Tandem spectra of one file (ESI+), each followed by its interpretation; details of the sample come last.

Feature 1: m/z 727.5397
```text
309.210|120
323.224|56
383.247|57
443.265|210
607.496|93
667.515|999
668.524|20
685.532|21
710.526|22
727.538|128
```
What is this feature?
Not annotated. Eluted at 3.2 min.

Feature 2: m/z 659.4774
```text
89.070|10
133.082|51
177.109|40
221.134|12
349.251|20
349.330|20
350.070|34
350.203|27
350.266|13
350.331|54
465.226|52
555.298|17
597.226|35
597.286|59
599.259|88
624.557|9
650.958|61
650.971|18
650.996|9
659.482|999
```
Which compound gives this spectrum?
Not annotated. Eluted at 3.5 min.

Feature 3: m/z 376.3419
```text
57.073|40
71.087|45
81.071|17
83.088|14
85.103|25
95.086|45 (C7H11+)
97.102|19
109.101|24
111.118|14
123.118|21
137.132|18
249.258|19
267.267|225 (C18H35O+)
285.277|62 (C18H37O2+ (loss of C3H9NO2))
341.305|999 (C21H41O3+ (loss of H2O + NH3))
359.315|646 (C21H43O4+ (loss of NH3))
376.342|199 (precursor)
```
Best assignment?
Likely formula C21H42O4 ([M+NH4]+, ion C21H46NO4+). Class: Glycerolipids. Confidence 1.00. Eluted at 3.6 min.

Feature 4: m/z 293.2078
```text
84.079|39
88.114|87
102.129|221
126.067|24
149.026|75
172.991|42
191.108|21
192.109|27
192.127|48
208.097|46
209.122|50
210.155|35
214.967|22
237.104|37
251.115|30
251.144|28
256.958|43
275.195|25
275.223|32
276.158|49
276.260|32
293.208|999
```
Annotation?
Unknown. Eluted at 3.7 min.

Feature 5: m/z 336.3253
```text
55.058|20
67.057|21
69.072|34
81.071|43 (C6H9+)
83.087|28
95.086|53 (C7H11+)
97.103|24
109.102|33 (C8H13+)
121.101|27 (C9H13+)
123.116|32 (C9H15+)
133.101|23 (C10H13+)
135.117|30 (C10H15+)
147.117|20
149.132|23
161.132|20
175.148|21
226.215|19
240.232|23 (C15H30NO+ (loss of C7H12))
254.247|25 (C16H32NO+ (loss of C6H10))
301.288|164 (C22H37+ (loss of H2O + NH3))
319.300|568 (C22H39O+ (loss of NH3))
336.326|999 (precursor)
```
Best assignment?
Composition C22H42NO+; not identified further. Confidence 0.99. Eluted at 3.7 min.

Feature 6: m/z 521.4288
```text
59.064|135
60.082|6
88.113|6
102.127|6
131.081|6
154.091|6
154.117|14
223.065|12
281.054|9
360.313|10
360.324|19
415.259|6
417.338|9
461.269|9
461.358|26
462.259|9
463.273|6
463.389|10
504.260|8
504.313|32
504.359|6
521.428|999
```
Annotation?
Not annotated. Eluted at 4.3 min.

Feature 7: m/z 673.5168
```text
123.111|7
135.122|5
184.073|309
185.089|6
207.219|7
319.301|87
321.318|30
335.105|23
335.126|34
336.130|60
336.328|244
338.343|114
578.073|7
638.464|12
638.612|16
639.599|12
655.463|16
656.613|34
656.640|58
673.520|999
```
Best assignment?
Not annotated. Eluted at 4.5 min.

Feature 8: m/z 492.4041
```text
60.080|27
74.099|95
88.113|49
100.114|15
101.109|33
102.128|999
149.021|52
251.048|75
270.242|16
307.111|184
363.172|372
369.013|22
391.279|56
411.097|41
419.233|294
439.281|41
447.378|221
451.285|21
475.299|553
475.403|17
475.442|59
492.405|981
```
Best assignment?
Unassigned. Eluted at 4.7 min.

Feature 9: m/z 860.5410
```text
203.179|25
204.086|25
269.233|22
311.241|16
314.081|27
359.246|23
359.265|34
361.273|992 (C23H37O3+)
385.273|999
387.281|34
413.255|25
414.271|85
441.296|16
549.533|14
671.504|55
807.490|60 (C48H72O8P+ (loss of 2 H2O + NH3))
807.531|21
825.476|80
825.507|240 (C48H74O9P+ (loss of H2O + NH3))
843.496|86
843.519|299 (C48H76O10P+ (loss of NH3))
860.540|765 (precursor)
```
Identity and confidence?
Best ion formula, uncertain: C48H79NO10P+. Eluted at 4.7 min.

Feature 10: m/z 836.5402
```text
204.084|15
269.229|23
311.234|15
335.258|50 (C21H35O3+)
337.273|999 (C21H37O3+)
359.252|15
361.273|653 (C23H37O3+)
363.289|18
385.272|682
387.286|38
429.375|24
473.273|15
559.480|13
602.521|29
647.501|59
778.577|28
783.491|83 (C46H72O8P+ (loss of 2 H2O + NH3))
801.501|299 (C46H74O9P+ (loss of H2O + NH3))
819.285|33
819.311|18
819.513|538 (C46H76O10P+ (loss of NH3))
836.539|975 (precursor)
```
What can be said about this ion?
Likely formula C46H75O10P ([M+NH4]+, ion C46H79NO10P+). Confidence 0.98. Eluted at 4.8 min.

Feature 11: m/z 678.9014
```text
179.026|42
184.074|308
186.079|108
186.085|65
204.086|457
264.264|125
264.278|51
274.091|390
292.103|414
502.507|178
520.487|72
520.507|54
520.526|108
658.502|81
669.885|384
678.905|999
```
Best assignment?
No confident match or formula. Eluted at 4.8 min.

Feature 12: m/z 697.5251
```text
146.981|7
514.457|166
638.450|263 (C34H66NNaO6P+ (loss of C3H9N))
697.523|999 (precursor)
```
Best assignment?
[M+Na]+ of SM 32:1;O2, C37H75N2O6P. Confidence 0.96. Eluted at 5.0 min.

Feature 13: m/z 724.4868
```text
146.980|13 (C2H5NaO4P+)
519.441|31
541.421|147
665.414|156 (C35H63NaO8P+ (loss of C3H9N))
679.495|7
724.487|999 (precursor)
```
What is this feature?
Likely formula C38H72NO8P ([M+Na]+, ion C38H72NNaO8P+). Confidence 0.99. Eluted at 5.1 min.

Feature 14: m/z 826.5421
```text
549.486|999 (C35H65O4+)
808.580|14
809.513|179 (C41H78O13P+ (loss of NH3))
826.538|220 (precursor)
```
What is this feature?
[M+NH4]+ of PI 32:1, C41H77O13P. Confidence 0.99. Eluted at 5.1 min.

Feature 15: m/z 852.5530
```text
575.503|999 (C37H67O4+)
834.596|15
835.534|169 (C43H80O13P+ (loss of NH3))
852.557|246 (precursor)
```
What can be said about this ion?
Likely formula C43H79O13P ([M+NH4]+, ion C43H83NO13P+). Class: Glycerophospholipids. Confidence 0.97. Eluted at 5.4 min.

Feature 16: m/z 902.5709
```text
339.288|49 (C21H39O3+)
625.516|999
885.547|183 (C47H82O13P+ (loss of NH3))
902.572|208 (precursor)
```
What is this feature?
Likely formula C47H81O13P ([M+NH4]+, ion C47H85NO13P+). Confidence 1.00. Eluted at 5.5 min.

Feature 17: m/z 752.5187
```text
146.981|14 (C2H5NaO4P+)
184.072|8
547.468|30
563.500|9
569.452|106
693.443|135 (C37H67NaO8P+ (loss of C3H9N))
694.524|16
752.516|999 (precursor)
```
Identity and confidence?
Likely formula C40H76NO8P ([M+Na]+, ion C40H76NNaO8P+). Confidence 0.98. Eluted at 5.5 min.

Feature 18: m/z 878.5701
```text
601.516|999 (C39H69O4+)
860.607|12
861.543|170 (C45H82O13P+ (loss of NH3))
878.570|210 (precursor)
```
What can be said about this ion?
Likely formula C45H81O13P ([M+NH4]+, ion C45H85NO13P+). Class: Glycerophospholipids. Confidence 0.95. Eluted at 5.6 min.

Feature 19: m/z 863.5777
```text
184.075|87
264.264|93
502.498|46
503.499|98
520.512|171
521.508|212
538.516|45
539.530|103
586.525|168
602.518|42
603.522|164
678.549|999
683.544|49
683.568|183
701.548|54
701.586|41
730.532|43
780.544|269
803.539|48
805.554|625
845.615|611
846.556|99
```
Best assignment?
Unassigned. Eluted at 5.7 min.

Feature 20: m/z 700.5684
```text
252.268|51 (C17H34N+)
256.262|15
264.267|328 (C18H34N+)
282.279|65 (C18H36NO+)
490.496|41 (C33H64NO+)
502.497|224 (C34H64NO+)
504.513|44 (C34H66NO+)
520.507|667 (C34H66NO2+)
538.518|117 (C34H68NO3+)
682.558|999 (C40H76NO7+ (loss of H2O))
700.568|295 (precursor)
```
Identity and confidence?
[M+H]+ of HexCer 18:1;O2/16:0, C40H77NO8 (rule-based lipid annotation). Double-bond positions are not determined. Eluted at 6.1 min.

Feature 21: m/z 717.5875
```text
86.098|22
104.108|8
125.000|49 (C2H6O4P+)
166.062|9
184.072|662 (C5H15NO4P+)
264.267|12
516.511|8
520.507|8
640.504|10
682.560|22
699.579|110 (C40H80N2O5P+ (loss of H2O))
700.571|22
715.289|43
717.586|999 (precursor)
```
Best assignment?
Fragments are those of a sphingomyelin. Mass fits SM 35:1;O2, C40H81N2O6P, as [M+H]+. Eluted at 6.1 min.

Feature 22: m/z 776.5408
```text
184.072|81
265.248|12
577.516|999 (C37H69O4+)
591.532|465 (C38H71O4+)
604.539|20
635.503|37
718.590|143
732.556|17
759.544|12
```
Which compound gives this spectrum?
phosphatidylserine; PS 35:1; C41H78NO10P; [M+H]+. Sum composition; the individual chains are not resolved. Eluted at 6.1 min.

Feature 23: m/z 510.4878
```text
236.237|96 (C16H30N+)
252.267|59 (C17H34N+)
254.246|18
264.268|641 (C18H34N+)
282.281|82 (C18H36NO+)
462.464|25
474.468|114 (C32H60NO+ (loss of 2 H2O))
492.477|999 (C32H62NO2+ (loss of H2O))
493.501|10
510.489|207 (precursor)
```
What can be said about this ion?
Head-group and chain ions give ceramide: Cer 18:1;O2/14:0, C32H63NO3, [M+H]+. Double-bond positions are not determined. Eluted at 6.2 min.

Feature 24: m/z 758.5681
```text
86.099|10
125.000|22 (C2H6O4P+)
184.073|228 (C5H15NO4P+)
184.856|8
184.962|15
185.168|9
496.338|9 (C24H51NO7P+)
575.500|6
756.139|41
758.563|999 (precursor)
```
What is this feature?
[M+H]+ of PC 34:2, C42H80NO8P (rule-based lipid annotation). Sum composition; the individual chains are not resolved. Eluted at 6.2 min.

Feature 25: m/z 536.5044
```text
250.252|51 (C17H32N+)
256.262|10
262.252|603 (C18H32N+)
264.267|52 (C18H34N+)
280.262|92 (C18H34NO+)
488.481|29
500.479|86 (C34H62NO+ (loss of 2 H2O))
518.491|999 (C34H64NO2+ (loss of H2O))
536.503|249 (precursor)
```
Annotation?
Likely formula C34H65NO3 ([M+H]+, ion C34H66NO3+). Confidence 1.00. Eluted at 6.3 min.

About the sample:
Organism or sample type: Homo sapiens
Genotype: scrambled shRNA control
Strain: GSC 8-11
Material: cultured cells
Title: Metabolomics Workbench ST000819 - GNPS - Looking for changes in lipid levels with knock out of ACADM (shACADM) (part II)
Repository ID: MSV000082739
